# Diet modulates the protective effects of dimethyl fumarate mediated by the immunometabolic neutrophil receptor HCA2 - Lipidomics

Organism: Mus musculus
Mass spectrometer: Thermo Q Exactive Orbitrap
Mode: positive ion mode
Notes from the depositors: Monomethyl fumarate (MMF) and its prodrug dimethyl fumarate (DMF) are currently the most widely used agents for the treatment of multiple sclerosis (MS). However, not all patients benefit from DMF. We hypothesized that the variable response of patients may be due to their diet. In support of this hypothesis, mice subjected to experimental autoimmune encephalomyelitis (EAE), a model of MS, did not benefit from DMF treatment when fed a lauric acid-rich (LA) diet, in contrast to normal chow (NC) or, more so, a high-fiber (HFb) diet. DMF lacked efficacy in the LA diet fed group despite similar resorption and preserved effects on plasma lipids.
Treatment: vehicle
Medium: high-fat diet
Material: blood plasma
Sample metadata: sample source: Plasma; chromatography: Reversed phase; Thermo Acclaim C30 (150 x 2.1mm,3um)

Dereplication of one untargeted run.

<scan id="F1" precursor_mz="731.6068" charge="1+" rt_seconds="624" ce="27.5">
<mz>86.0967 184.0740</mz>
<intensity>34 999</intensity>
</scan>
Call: [M+H]+ of SM 36:1;O2, C41H83N2O6P (rule-based lipid annotation).

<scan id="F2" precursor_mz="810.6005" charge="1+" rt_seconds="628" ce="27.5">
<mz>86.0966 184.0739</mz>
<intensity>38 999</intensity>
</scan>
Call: Ion C46H85NO8P+, likely [M+H]+ of C46H84NO8P; structure open. Class: Glycerophospholipids. Confidence 1.00.

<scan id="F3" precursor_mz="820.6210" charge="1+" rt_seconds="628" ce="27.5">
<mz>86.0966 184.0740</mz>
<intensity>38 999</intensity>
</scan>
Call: [M+H]+ of PC O-40:6, C48H86NO7P (rule-based lipid annotation). Sum composition; the individual chains are not resolved.

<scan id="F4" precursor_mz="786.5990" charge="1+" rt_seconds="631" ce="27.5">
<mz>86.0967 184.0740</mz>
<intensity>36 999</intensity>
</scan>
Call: Composition C44H85NO8P+; not identified further. Class: Glycerophospholipids. Confidence 1.00.

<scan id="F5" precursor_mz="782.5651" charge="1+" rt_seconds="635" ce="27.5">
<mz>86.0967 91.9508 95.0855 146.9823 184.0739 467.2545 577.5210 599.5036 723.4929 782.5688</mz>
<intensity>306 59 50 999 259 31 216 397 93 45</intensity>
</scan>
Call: Composition C42H82NNaO8P+; not identified further. Class: Glycerophospholipids. Confidence 1.00.

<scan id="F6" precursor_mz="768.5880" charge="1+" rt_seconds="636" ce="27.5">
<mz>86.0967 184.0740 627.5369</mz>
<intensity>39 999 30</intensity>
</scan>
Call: Lipid: PC O-36:4 (C44H82NO7P, [M+H]+). Sum composition; the individual chains are not resolved.

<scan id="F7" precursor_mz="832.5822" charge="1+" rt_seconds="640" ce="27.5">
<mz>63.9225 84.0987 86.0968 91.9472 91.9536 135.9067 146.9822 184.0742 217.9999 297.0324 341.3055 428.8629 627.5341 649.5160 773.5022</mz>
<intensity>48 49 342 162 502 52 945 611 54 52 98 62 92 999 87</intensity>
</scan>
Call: Ion C46H84NNaO8P+, likely [M+Na]+ of C46H84NO8P; structure open. Class: Glycerophospholipids. Confidence 0.93.

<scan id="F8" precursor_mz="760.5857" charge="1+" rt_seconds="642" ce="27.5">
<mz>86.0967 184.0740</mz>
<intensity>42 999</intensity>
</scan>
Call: Ion C42H83NO8P+, likely [M+H]+ of C42H82NO8P; structure open. Class: Glycerophospholipids. Confidence 0.94.

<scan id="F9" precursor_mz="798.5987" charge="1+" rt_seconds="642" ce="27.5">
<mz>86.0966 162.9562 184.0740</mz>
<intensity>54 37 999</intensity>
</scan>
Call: Composition C45H85NO8P+; not identified further. Class: Glycerophospholipids. Confidence 1.00.

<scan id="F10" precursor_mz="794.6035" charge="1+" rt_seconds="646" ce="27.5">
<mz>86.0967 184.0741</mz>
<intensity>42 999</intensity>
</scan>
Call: Lipid: PC O-38:5 (C46H84NO7P, [M+H]+).

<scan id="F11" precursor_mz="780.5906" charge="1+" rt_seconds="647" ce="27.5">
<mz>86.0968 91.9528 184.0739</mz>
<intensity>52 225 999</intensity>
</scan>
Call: Composition C45H83NO7P+; not identified further. Class: Glycerophospholipids. Confidence 0.96.

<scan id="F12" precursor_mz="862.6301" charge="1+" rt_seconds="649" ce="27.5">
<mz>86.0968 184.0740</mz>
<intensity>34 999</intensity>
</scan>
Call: Fragments are those of a phosphatidylcholine. Mass fits PC 42:6, C50H88NO8P, as [M+H]+.

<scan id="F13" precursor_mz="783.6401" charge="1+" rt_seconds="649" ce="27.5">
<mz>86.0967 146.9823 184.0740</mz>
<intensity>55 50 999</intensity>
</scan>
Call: Ion C45H88N2O6P+, likely [M+H]+ of C45H87N2O6P; structure open. Class: Sphingolipids. Confidence 0.97.

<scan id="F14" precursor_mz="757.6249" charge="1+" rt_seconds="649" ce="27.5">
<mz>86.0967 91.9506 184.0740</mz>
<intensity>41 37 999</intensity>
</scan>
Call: sphingomyelin; SM 38:2;O2; C43H85N2O6P; [M+H]+.

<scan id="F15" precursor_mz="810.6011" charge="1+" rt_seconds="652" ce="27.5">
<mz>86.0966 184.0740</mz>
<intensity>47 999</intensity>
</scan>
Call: Fragments are those of a phosphatidylcholine. Mass fits PC 38:4, C46H84NO8P, as [M+H]+.

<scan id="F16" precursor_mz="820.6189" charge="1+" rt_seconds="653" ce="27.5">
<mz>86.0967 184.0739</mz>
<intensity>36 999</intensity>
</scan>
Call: [M+H]+ of PC O-40:6, C48H86NO7P (rule-based lipid annotation).

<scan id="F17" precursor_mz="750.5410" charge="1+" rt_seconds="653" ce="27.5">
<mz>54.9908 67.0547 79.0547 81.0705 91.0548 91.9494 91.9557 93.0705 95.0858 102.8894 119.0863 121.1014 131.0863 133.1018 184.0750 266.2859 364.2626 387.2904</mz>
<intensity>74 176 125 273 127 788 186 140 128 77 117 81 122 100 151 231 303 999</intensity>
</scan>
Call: Composition C43H77NO7P+; not identified further. Class: Glycerophospholipids. Confidence 0.99.

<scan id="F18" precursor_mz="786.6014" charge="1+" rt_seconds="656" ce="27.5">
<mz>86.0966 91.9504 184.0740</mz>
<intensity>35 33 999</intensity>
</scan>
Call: Composition C44H85NO8P+; not identified further. Class: Glycerophospholipids. Confidence 1.00.

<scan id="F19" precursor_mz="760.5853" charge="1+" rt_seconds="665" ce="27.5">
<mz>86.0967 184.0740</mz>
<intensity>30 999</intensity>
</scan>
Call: Ion C42H83NO8P+, likely [M+H]+ of C42H82NO8P; structure open. Class: Glycerophospholipids. Confidence 0.94.

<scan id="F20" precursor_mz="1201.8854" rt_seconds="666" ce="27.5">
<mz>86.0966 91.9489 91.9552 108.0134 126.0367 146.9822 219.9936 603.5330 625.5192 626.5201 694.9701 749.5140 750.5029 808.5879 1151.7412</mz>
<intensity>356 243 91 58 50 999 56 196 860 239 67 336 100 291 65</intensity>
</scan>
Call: No confident match or formula.

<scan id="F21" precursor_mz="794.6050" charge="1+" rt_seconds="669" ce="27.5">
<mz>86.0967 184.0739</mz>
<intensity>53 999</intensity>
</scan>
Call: Lipid: PC O-38:5 (C46H84NO7P, [M+H]+).

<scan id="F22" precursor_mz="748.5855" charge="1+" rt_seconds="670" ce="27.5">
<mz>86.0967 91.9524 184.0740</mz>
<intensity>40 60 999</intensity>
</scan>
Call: [M+H]+ of PC 33:0, C41H82NO8P (rule-based lipid annotation).

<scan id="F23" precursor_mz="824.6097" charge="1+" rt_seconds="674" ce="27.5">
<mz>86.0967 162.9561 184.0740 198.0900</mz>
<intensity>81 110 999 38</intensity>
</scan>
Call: Ion C47H87NO8P+, likely [M+H]+ of C47H86NO8P; structure open. Class: Glycerophospholipids. Confidence 0.98.

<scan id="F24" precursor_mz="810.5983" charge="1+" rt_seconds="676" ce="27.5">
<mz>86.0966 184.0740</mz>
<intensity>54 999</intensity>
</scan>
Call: Ion C46H85NO8P+, likely [M+H]+ of C46H84NO8P; structure open. Class: Glycerophospholipids. Confidence 0.95.

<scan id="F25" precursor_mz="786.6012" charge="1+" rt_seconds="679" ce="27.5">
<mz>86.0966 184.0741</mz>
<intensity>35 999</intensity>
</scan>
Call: Level 3: PC 36:2 | C44H84NO8P | [M+H]+.

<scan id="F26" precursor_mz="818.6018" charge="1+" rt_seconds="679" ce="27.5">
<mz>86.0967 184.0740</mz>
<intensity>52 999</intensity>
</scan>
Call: Lipid: PC O-40:7 (C48H84NO7P, [M+H]+).

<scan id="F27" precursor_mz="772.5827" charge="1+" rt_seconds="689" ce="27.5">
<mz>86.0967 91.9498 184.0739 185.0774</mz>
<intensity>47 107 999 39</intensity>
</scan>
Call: Composition C43H83NO8P+; not identified further. Class: Glycerophospholipids. Confidence 1.00.

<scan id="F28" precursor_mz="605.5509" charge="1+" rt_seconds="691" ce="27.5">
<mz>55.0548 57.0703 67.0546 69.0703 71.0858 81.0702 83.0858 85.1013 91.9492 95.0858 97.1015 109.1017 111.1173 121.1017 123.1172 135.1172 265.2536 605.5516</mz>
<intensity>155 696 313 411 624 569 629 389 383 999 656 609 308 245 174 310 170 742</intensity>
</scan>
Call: Ion C39H73O4+, likely [M+H-H2O]+ of C39H74O5; structure open. Class: Glycerolipids. Confidence 0.94.

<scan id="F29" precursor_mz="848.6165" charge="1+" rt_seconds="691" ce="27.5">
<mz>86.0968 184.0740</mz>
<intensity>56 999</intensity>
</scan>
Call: Composition C49H87NO8P+; not identified further. Class: Glycerophospholipids. Confidence 0.99.
